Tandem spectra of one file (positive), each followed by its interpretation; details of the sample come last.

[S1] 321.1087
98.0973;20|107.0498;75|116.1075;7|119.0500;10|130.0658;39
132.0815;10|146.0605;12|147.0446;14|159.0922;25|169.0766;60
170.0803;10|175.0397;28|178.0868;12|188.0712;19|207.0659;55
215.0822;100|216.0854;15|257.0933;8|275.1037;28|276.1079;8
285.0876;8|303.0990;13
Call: Likely formula C15H16N2O6 ([M+H]+, ion C15H17N2O6+). Class: Carboxylic acids and derivatives. Confidence 1.00. Observed at 9.4 min.
Annotated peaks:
- m/z 98.0973 C6H12N+
- m/z 107.0498 C7H7O+
- m/z 119.0500 C8H7O+
- m/z 130.0658 C9H8N+
- m/z 132.0815 C9H10N+
- m/z 146.0605 C9H8NO+
- m/z 147.0446 C9H7O2+
- m/z 159.0922 C10H11N2+
- m/z 169.0766 C11H9N2+
- m/z 175.0397 C10H7O3+
- m/z 178.0868 C10H12NO2+
- m/z 188.0712 C11H10NO2+
- m/z 207.0659 C11H11O4+
- m/z 215.0822 C12H11N2O2+
- m/z 257.0933 C14H13N2O3+ (loss of CH2O2 + H2O)
- m/z 275.1037 C14H15N2O4+ (loss of CH2O2)
- m/z 285.0876 C15H13N2O4+ (loss of 2 H2O)
- m/z 303.0990 C15H15N2O5+ (loss of H2O)
Possible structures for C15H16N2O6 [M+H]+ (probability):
- O=C(O)CC(NC(Cc1c[nH]c2ccccc12)C(=O)O)C(=O)O, p=14%
- O=C(O)CC(O)C(=O)NC(Cc1c[nH]c2ccccc12)C(=O)O (in silico), p=8%
- other, p=78%

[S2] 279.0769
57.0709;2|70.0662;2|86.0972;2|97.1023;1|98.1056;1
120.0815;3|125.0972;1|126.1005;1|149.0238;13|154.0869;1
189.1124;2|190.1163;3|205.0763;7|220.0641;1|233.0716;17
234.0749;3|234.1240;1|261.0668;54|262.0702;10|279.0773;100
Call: Likely formula C16H10N2O3 ([M+H]+, ion C16H11N2O3+). Confidence 0.92. Observed at 9.2 min.
Annotated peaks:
- m/z 149.0238 C8H5O3+
- m/z 205.0763 C14H9N2+ (loss of C2H2O3)
- m/z 233.0716 C15H9N2O+ (loss of CH2O2)
- m/z 261.0668 C16H9N2O2+ (loss of H2O)
- m/z 279.0773 C16H11N2O3+ (precursor)

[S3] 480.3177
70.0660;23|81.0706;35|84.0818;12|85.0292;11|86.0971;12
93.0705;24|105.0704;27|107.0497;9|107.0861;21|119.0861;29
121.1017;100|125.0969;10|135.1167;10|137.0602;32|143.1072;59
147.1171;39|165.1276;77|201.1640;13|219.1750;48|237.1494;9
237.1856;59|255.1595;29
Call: Ion formula C23H46NO9+; adduct and structure open. Confidence 0.96. Observed at 9.3 min.
Annotated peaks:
- m/z 81.0706 C6H9+
- m/z 85.0292 C4H5O2+
- m/z 93.0705 C7H9+
- m/z 105.0704 C8H9+
- m/z 107.0497 C7H7O+
- m/z 107.0861 C8H11+
- m/z 119.0861 C9H11+
- m/z 121.1017 C9H13+
- m/z 125.0969 C8H13O+
- m/z 135.1167 C10H15+
- m/z 137.0602 C8H9O2+
- m/z 143.1072 C8H15O2+
- m/z 147.1171 C11H15+
- m/z 165.1276 C11H17O+
- m/z 201.1640 C15H21+
- m/z 219.1750 C15H23O+
- m/z 237.1494 C14H21O3+
- m/z 237.1856 C15H25O2+

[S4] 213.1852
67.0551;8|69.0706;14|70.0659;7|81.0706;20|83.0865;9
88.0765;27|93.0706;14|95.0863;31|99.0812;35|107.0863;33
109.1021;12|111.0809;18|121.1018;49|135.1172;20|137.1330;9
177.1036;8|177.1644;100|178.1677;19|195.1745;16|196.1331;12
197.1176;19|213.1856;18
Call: Ion formula C13H25O2+; adduct and structure open. Confidence 1.00. Observed at 9.9 min.
Annotated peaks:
- m/z 67.0551 C5H7+
- m/z 69.0706 C5H9+
- m/z 81.0706 C6H9+
- m/z 83.0865 C6H11+
- m/z 93.0706 C7H9+
- m/z 95.0863 C7H11+
- m/z 99.0812 C6H11O+
- m/z 107.0863 C8H11+
- m/z 109.1021 C8H13+
- m/z 111.0809 C7H11O+
- m/z 135.1172 C10H15+ (loss of C3H10O2)
- m/z 137.1330 C10H17+ (loss of C3H8O2)
- m/z 177.1644 C13H21+ (loss of 2 H2O)
- m/z 195.1745 C13H23O+ (loss of H2O)
- m/z 213.1856 C13H25O2+ (precursor)

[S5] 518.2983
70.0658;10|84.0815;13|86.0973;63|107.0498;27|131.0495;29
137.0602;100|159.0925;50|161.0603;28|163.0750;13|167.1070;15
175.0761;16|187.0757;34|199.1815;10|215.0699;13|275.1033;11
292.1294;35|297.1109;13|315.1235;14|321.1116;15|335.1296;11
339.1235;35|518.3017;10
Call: Likely formula C26H39N5O6 ([M+H]+, ion C26H40N5O6+). Class: Polypeptides. Confidence 0.91. Observed at 9.9 min.
Annotated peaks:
- m/z 70.0658 C4H8N+
- m/z 84.0815 C5H10N+
- m/z 86.0973 C5H12N+
- m/z 107.0498 C7H7O+
- m/z 131.0495 C9H7O+
- m/z 137.0602 C8H9O2+
- m/z 159.0925 C10H11N2+
- m/z 161.0603 C10H9O2+
- m/z 163.0750 C8H9N3O+•
- m/z 167.1070 C10H15O2+
- m/z 175.0761 C11H11O2+
- m/z 187.0757 C12H11O2+
- m/z 199.1815 C11H23N2O+
- m/z 215.0699 C11H9N3O2+•
- m/z 518.3017 C26H40N5O6+ (precursor)

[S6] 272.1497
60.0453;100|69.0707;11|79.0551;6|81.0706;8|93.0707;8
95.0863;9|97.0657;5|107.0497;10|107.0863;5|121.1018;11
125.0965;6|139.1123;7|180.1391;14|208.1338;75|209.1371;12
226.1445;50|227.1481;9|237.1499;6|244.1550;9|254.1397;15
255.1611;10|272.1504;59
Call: Ion formula C13H22NO5+; adduct and structure open. Confidence 0.99. Observed at 9.7 min.
Annotated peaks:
- m/z 60.0453 C2H6NO+
- m/z 69.0707 C5H9+
- m/z 79.0551 C6H7+
- m/z 81.0706 C6H9+
- m/z 93.0707 C7H9+
- m/z 95.0863 C7H11+
- m/z 97.0657 C6H9O+
- m/z 107.0497 C7H7O+
- m/z 107.0863 C8H11+
- m/z 121.1018 C9H13+
- m/z 125.0965 C8H13O+
- m/z 139.1123 C9H15O+
- m/z 180.1391 C11H18NO+ (loss of C2H4O4)
- m/z 208.1338 C12H18NO2+ (loss of CH2O2 + H2O)
- m/z 226.1445 C12H20NO3+ (loss of CH2O2)
- m/z 244.1550 C12H22NO4+ (loss of CO)
- m/z 254.1397 C13H20NO4+ (loss of H2O)
- m/z 272.1504 C13H22NO5+ (precursor)

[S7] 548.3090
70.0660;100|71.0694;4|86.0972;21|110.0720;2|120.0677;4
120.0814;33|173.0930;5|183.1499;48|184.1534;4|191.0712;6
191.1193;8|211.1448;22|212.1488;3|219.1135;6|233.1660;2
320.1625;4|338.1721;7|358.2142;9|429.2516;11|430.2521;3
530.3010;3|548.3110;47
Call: Likely formula C27H41N5O7 ([M+H]+, ion C27H42N5O7+). Class: Polypeptides. Confidence 1.00. Observed at 9.4 min.
Annotated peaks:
- m/z 70.0660 C4H8N+
- m/z 86.0972 C5H12N+
- m/z 120.0814 C8H10N+
- m/z 173.0930 C7H13N2O3+
- m/z 183.1499 C10H19N2O+
- m/z 191.0712 C11H11O3+
- m/z 191.1193 C11H15N2O+
- m/z 211.1448 C11H19N2O2+
- m/z 219.1135 C12H15N2O2+
- m/z 338.1721 C16H24N3O5+
- m/z 358.2142 C20H28N3O3+
- m/z 429.2516 C23H33N4O4+
- m/z 548.3110 C27H42N5O7+ (precursor)
Possible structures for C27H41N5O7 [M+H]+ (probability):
- CCC(C)C(NC(=O)C1CCCN1)C(=O)NC(Cc1ccccc1)C(=O)NC(C)C(=O)NC(C(=O)O)C(C)O (in silico), p=19%
- other, p=81%

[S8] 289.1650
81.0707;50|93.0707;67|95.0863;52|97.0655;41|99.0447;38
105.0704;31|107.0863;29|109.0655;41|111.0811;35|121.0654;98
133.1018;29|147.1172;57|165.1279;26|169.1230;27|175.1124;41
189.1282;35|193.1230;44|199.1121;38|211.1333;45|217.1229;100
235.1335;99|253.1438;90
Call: Likely formula C14H24O6 ([M+H]+, ion C14H25O6+). Confidence 0.99. Observed at 9.5 min.
Annotated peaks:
- m/z 81.0707 C6H9+
- m/z 93.0707 C7H9+
- m/z 95.0863 C7H11+
- m/z 97.0655 C6H9O+
- m/z 99.0447 C5H7O2+
- m/z 105.0704 C8H9+
- m/z 107.0863 C8H11+
- m/z 109.0655 C7H9O+
- m/z 111.0811 C7H11O+
- m/z 121.0654 C8H9O+
- m/z 133.1018 C10H13+
- m/z 147.1172 C11H15+
- m/z 165.1279 C11H17O+
- m/z 169.1230 C10H17O2+
- m/z 175.1124 C12H15O+
- m/z 189.1282 C13H17O+
- m/z 193.1230 C12H17O2+ (loss of C2H8O4)
- m/z 199.1121 C14H15O+ (loss of H10O5)
- m/z 211.1333 C12H19O3+ (loss of C2H6O3)
- m/z 217.1229 C14H17O2+ (loss of H8O4)
- m/z 235.1335 C14H19O3+ (loss of 3 H2O)
Possible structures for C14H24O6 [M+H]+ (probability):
- 3,10-dihydroxy-4,9-dimethyldodec-6-enedioic acid, CC(CC=CCC(C)C(O)CC(=O)O)C(O)CC(=O)O, p=27%
- other, p=73%

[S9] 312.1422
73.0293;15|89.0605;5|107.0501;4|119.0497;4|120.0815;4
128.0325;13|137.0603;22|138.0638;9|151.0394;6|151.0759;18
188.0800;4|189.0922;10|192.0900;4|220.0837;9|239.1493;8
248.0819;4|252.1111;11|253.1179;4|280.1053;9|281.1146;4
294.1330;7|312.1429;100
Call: Likely formula C13H23NO6 ([M+Na]+, ion C13H23NNaO6+). Confidence 0.94. Observed at 9.7 min.
Annotated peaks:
- m/z 73.0293 C3H5O2+
- m/z 89.0605 C4H9O2+
- m/z 107.0501 C7H7O+
- m/z 119.0497 C8H7O+
- m/z 120.0815 C8H10N+
- m/z 128.0325 C3H7NNaO3+
- m/z 137.0603 C8H9O2+
- m/z 151.0394 C8H7O3+
- m/z 151.0759 C9H11O2+
- m/z 189.0922 C12H13O2+
- m/z 220.0837 C8H14NO6+ (loss of C5H9Na)
- m/z 294.1330 C13H21NNaO5+ (loss of H2O)
- m/z 312.1429 C13H23NNaO6+ (precursor)
Possible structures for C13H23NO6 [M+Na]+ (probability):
- O=C(O)CCCCCCCCC(=O)NC(CO)C(=O)O (in silico), p=18%
- other, p=82%

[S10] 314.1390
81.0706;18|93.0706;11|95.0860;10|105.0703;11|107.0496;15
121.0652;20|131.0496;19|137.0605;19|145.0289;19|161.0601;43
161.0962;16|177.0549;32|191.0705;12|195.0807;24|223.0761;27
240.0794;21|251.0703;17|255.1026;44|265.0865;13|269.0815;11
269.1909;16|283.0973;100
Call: Ion formula C18H20NO4+; adduct and structure open. Confidence 0.97. Observed at 9.9 min.
Annotated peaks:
- m/z 81.0706 C6H9+
- m/z 93.0706 C7H9+
- m/z 95.0860 C7H11+
- m/z 105.0703 C8H9+
- m/z 107.0496 C7H7O+
- m/z 121.0652 C8H9O+
- m/z 131.0496 C9H7O+
- m/z 137.0605 C8H9O2+
- m/z 145.0289 C9H5O2+
- m/z 161.0601 C10H9O2+
- m/z 161.0962 C11H13O+
- m/z 177.0549 C10H9O3+
- m/z 191.0705 C11H11O3+
- m/z 195.0807 C14H11O+
- m/z 223.0761 C15H11O2+ (loss of C3H9NO2)
- m/z 240.0794 C15H12O3+•
- m/z 255.1026 C16H15O3+ (loss of C2H5NO)
- m/z 265.0865 C17H13O3+ (loss of CH7NO)
- m/z 269.0815 C16H13O4+ (loss of C2H7N)
- m/z 283.0973 C17H15O4+ (loss of CH5N)

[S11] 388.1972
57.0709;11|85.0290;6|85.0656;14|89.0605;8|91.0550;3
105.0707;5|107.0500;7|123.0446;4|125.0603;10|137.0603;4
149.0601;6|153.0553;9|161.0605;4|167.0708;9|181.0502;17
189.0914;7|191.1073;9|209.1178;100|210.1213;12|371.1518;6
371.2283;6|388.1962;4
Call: Likely formula C18H26O8 ([M+NH4]+, ion C18H30NO8+). Confidence 0.98. Observed at 10.1 min.
Annotated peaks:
- m/z 57.0709 C4H9+
- m/z 85.0290 C4H5O2+
- m/z 85.0656 C5H9O+
- m/z 89.0605 C4H9O2+
- m/z 105.0707 C8H9+
- m/z 107.0500 C7H7O+
- m/z 125.0603 C7H9O2+
- m/z 149.0601 C9H9O2+
- m/z 153.0553 C8H9O3+
- m/z 167.0708 C9H11O3+
- m/z 181.0502 C9H9O4+
- m/z 189.0914 C12H13O2+
- m/z 191.1073 C12H15O2+
- m/z 209.1178 C12H17O3+
- m/z 388.1962 C18H30NO8+ (precursor)

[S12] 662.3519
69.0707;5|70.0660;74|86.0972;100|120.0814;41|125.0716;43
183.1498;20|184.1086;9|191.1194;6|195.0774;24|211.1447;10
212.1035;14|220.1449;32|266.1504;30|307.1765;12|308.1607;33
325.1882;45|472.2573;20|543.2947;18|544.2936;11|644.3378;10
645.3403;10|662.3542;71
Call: Likely formula C31H47N7O9 ([M+H]+, ion C31H48N7O9+). Confidence 0.99. Observed at 9.5 min.
Annotated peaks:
- m/z 69.0707 C5H9+
- m/z 70.0660 C4H8N+
- m/z 86.0972 C5H12N+
- m/z 120.0814 C8H10N+
- m/z 125.0716 C6H9N2O+
- m/z 183.1498 C10H19N2O+
- m/z 184.1086 C8H14N3O2+
- m/z 191.1194 C11H15N2O+
- m/z 195.0774 C9H11N2O3+
- m/z 211.1447 C11H19N2O2+
- m/z 212.1035 C9H14N3O3+
- m/z 220.1449 C12H18N3O+
- m/z 266.1504 C11H18N6O2+•
- m/z 307.1765 C14H27O7+
- m/z 308.1607 C13H20N6O3+•
- m/z 543.2947 C27H39N6O6+
- m/z 662.3542 C31H48N7O9+ (precursor)

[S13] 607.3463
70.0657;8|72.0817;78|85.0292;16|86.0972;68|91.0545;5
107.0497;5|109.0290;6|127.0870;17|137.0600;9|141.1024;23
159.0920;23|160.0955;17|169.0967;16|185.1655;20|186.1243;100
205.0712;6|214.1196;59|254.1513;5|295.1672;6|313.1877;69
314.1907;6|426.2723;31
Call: Likely formula C29H46N6O8 ([M+H]+, ion C29H47N6O8+). Class: Carboxylic acids and derivatives. Confidence 0.99. Observed at 9.4 min.
Annotated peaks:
- m/z 70.0657 C4H8N+
- m/z 72.0817 C4H10N+
- m/z 85.0292 C4H5O2+
- m/z 86.0972 C5H12N+
- m/z 91.0545 C7H7+
- m/z 107.0497 C7H7O+
- m/z 109.0290 C6H5O2+
- m/z 127.0870 C6H11N2O+
- m/z 137.0600 C8H9O2+
- m/z 141.1024 C7H13N2O+
- m/z 159.0920 C10H11N2+
- m/z 169.0967 C6H11N5O+•
- m/z 185.1655 C10H21N2O+
- m/z 186.1243 C8H16N3O2+
- m/z 205.0712 C8H13O6+
- m/z 214.1196 C9H16N3O3+
- m/z 254.1513 C12H20N3O3+
- m/z 295.1672 C15H23N2O4+
- m/z 313.1877 C13H29O8+
- m/z 426.2723 C20H36N5O5+

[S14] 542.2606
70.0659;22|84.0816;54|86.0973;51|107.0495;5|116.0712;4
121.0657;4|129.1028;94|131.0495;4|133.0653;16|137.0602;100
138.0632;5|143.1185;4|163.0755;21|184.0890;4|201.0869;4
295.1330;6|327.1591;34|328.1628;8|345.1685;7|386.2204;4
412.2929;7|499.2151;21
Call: Ion formula C26H40NO11+; adduct and structure open. Confidence 0.90. Observed at 9.9 min.
Annotated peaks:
- m/z 107.0495 C7H7O+
- m/z 131.0495 C9H7O+
- m/z 133.0653 C9H9O+
- m/z 137.0602 C8H9O2+
- m/z 163.0755 C10H11O2+
- m/z 386.2204 C19H32NO7+

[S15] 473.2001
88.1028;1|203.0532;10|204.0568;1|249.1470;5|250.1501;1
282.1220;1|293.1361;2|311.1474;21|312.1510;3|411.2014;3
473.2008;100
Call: Likely formula C20H34O11 ([M+Na]+, ion C20H34NaO11+). Confidence 0.99. Observed at 9.6 min.
Annotated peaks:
- m/z 203.0532 C6H12NaO6+
- m/z 249.1470 C13H22NaO3+
- m/z 311.1474 C14H24NaO6+
- m/z 411.2014 C19H32NaO8+ (loss of CH2O3)
- m/z 473.2008 C20H34NaO11+ (precursor)

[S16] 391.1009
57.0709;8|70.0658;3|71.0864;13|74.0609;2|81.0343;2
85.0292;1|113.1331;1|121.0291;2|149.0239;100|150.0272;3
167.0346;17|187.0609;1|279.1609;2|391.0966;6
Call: Likely formula C17H20O9 ([M+Na]+, ion C17H20NaO9+). This ion alone may not settle the call. Confidence 0.91. Observed at 9.3 min.
Annotated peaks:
- m/z 57.0709 C4H9+
- m/z 71.0864 C5H11+
- m/z 149.0239 C8H5O3+
- m/z 167.0346 C8H7O4+

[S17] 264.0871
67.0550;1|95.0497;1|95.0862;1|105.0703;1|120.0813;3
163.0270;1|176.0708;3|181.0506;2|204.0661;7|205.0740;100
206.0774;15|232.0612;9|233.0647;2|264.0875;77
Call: Tentative composition C13H14NO5+. Confidence 0.58. Observed at 9.9 min.
Annotated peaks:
- m/z 204.0661 C11H10NO3+ (loss of C2H4O2)
- m/z 205.0740 C11H11NO3+•
- m/z 232.0612 C12H10NO4+ (loss of CH4O)
- m/z 264.0875 C13H14NO5+ (precursor)

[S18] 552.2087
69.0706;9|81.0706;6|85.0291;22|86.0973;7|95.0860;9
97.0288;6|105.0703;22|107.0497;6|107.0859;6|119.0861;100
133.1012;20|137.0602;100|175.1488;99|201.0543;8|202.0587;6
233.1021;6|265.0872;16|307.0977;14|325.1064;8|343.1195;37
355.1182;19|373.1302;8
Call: Likely formula C26H30O12 ([M+NH4]+, ion C26H34NO12+). Confidence 0.99. Observed at 9.9 min.
Annotated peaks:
- m/z 69.0706 C5H9+
- m/z 81.0706 C6H9+
- m/z 85.0291 C4H5O2+
- m/z 95.0860 C7H11+
- m/z 97.0288 C5H5O2+
- m/z 105.0703 C8H9+
- m/z 107.0497 C7H7O+
- m/z 107.0859 C8H11+
- m/z 119.0861 C9H11+
- m/z 133.1012 C10H13+
- m/z 137.0602 C8H9O2+
- m/z 175.1488 C13H19+
- m/z 265.0872 C17H13O3+
- m/z 343.1195 C19H19O6+
- m/z 373.1302 C20H21O7+

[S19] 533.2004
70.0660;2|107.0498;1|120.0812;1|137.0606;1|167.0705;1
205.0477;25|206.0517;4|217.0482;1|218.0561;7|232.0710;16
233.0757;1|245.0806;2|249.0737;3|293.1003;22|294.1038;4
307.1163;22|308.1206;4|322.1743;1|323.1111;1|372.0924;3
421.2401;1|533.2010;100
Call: Likely formula C25H34O11 ([M+Na]+, ion C25H34NaO11+). Confidence 0.99. Observed at 10.1 min.
Annotated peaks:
- m/z 107.0498 C7H7O+
- m/z 137.0606 C8H9O2+
- m/z 205.0477 C9H10NaO4+
- m/z 217.0482 C10H10NaO4+
- m/z 218.0561 C10H11NaO4+•
- m/z 232.0710 C11H13NaO4+•
- m/z 245.0806 C12H14NaO4+
- m/z 293.1003 C13H18NaO6+
- m/z 307.1163 C14H20NaO6+
- m/z 533.2010 C25H34NaO11+ (precursor)
Possible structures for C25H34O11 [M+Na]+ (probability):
- COc1cc(C(O)C(CO)Oc2c(OC)cc(C=CCO)cc2OC)cc(OC)c1OC(CO)CO (in silico), p=14%
- other, p=86%

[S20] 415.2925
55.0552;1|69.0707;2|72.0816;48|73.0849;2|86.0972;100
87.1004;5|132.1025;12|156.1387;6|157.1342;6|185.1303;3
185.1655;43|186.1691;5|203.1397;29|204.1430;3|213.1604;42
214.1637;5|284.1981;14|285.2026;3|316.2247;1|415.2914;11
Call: Likely formula C20H38N4O5 ([M+H]+, ion C20H39N4O5+). Class: Polypeptides. Confidence 0.98. Observed at 9.9 min.
Annotated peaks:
- m/z 72.0816 C4H10N+
- m/z 86.0972 C5H12N+
- m/z 132.1025 C6H14NO2+
- m/z 156.1387 C9H18NO+
- m/z 157.1342 C8H17N2O+
- m/z 185.1655 C10H21N2O+
- m/z 203.1397 C9H19N2O3+
- m/z 213.1604 C11H21N2O2+
- m/z 284.1981 C14H26N3O3+
- m/z 415.2914 C20H39N4O5+ (precursor)

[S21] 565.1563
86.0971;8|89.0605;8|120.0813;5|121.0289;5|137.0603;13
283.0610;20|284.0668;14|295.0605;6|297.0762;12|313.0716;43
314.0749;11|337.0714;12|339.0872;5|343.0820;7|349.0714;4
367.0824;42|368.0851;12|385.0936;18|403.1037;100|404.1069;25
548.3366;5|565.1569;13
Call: Likely formula C26H28O14 ([M+H]+, ion C26H29O14+). Class: Flavonoids. Confidence 1.00. Observed at 9.4 min.
Annotated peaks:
- m/z 89.0605 C4H9O2+
- m/z 121.0289 C7H5O2+
- m/z 137.0603 C8H9O2+
- m/z 283.0610 C16H11O5+
- m/z 313.0716 C17H13O6+
- m/z 367.0824 C20H15O7+
- m/z 385.0936 C20H17O8+
- m/z 403.1037 C20H19O9+
- m/z 565.1569 C26H29O14+ (precursor)

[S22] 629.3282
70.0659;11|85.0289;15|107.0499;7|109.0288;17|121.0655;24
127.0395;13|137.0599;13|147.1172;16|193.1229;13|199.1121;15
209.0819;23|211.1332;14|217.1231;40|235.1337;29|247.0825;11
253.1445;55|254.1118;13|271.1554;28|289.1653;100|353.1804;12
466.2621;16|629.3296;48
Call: Likely formula C29H46N6O8 ([M+Na]+, ion C29H46N6NaO8+). This ion alone may not settle the call. Confidence 0.93. Observed at 9.5 min.
Annotated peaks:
- m/z 70.0659 C4H8N+
- m/z 85.0289 C4H5O2+
- m/z 107.0499 C7H7O+
- m/z 109.0288 C6H5O2+
- m/z 121.0655 C8H9O+
- m/z 127.0395 C6H7O3+
- m/z 137.0599 C8H9O2+
- m/z 147.1172 C11H15+
- m/z 193.1229 C12H17O2+
- m/z 199.1121 C14H15O+
- m/z 211.1332 C12H19O3+
- m/z 217.1231 C14H17O2+
- m/z 235.1337 C14H19O3+
- m/z 353.1804 C11H25N6O7+
- m/z 629.3296 C29H46N6NaO8+ (precursor)

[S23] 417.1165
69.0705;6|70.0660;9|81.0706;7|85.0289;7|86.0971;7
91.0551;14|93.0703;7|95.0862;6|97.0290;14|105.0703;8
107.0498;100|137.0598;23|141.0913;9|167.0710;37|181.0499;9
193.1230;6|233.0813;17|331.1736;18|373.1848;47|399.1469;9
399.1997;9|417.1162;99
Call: Ion formula C19H22NaO9+; adduct and structure open. This ion alone may not settle the call. Confidence 0.93. Observed at 9.4 min.
Annotated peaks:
- m/z 69.0705 C5H9+
- m/z 81.0706 C6H9+
- m/z 85.0289 C4H5O2+
- m/z 91.0551 C7H7+
- m/z 93.0703 C7H9+
- m/z 95.0862 C7H11+
- m/z 97.0290 C5H5O2+
- m/z 105.0703 C8H9+
- m/z 107.0498 C7H7O+
- m/z 137.0598 C8H9O2+
- m/z 141.0913 C8H13O2+
- m/z 167.0710 C9H11O3+
- m/z 181.0499 C9H9O4+
- m/z 193.1230 C12H17O2+
- m/z 233.0813 C13H13O4+
- m/z 417.1162 C19H22NaO9+ (precursor)

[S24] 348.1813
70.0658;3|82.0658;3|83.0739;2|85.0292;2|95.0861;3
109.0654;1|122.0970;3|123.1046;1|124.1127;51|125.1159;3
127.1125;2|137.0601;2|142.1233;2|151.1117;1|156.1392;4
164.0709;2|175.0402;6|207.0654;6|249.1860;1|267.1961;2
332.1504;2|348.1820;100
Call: Likely formula C19H25NO5 ([M+H]+, ion C19H26NO5+). Confidence 0.97. Observed at 9.9 min.
Annotated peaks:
- m/z 70.0658 C4H8N+
- m/z 82.0658 C5H8N+
- m/z 85.0292 C4H5O2+
- m/z 95.0861 C7H11+
- m/z 122.0970 C8H12N+
- m/z 124.1127 C8H14N+
- m/z 127.1125 C8H15O+
- m/z 137.0601 C8H9O2+
- m/z 142.1233 C8H16NO+
- m/z 156.1392 C9H18NO+
- m/z 164.0709 C9H10NO2+
- m/z 175.0402 C10H7O3+
- m/z 207.0654 C11H11O4+
- m/z 332.1504 C18H22NO5+ (loss of CH4)
- m/z 348.1820 C19H26NO5+ (precursor)
Possible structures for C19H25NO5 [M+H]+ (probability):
- COc1cc(C=CC(=O)OCC2CCN3CCCC23)cc(OC)c1O (in silico), p=16%
- other, p=84%

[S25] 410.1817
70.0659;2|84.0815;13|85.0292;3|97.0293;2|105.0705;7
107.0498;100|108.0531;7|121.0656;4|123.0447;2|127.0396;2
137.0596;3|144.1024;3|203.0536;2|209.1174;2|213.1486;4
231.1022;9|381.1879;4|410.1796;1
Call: Likely formula C20H24O8 ([M+NH4]+, ion C20H28NO8+). Confidence 0.97. Observed at 10.1 min.
Annotated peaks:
- m/z 105.0705 C8H9+
- m/z 107.0498 C7H7O+
- m/z 231.1022 C14H15O3+
- m/z 410.1796 C20H28NO8+ (precursor)

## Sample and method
Organism or sample type: Cyrtopodium glutiniferum
Instrument: Q Exactive Plus
Preparation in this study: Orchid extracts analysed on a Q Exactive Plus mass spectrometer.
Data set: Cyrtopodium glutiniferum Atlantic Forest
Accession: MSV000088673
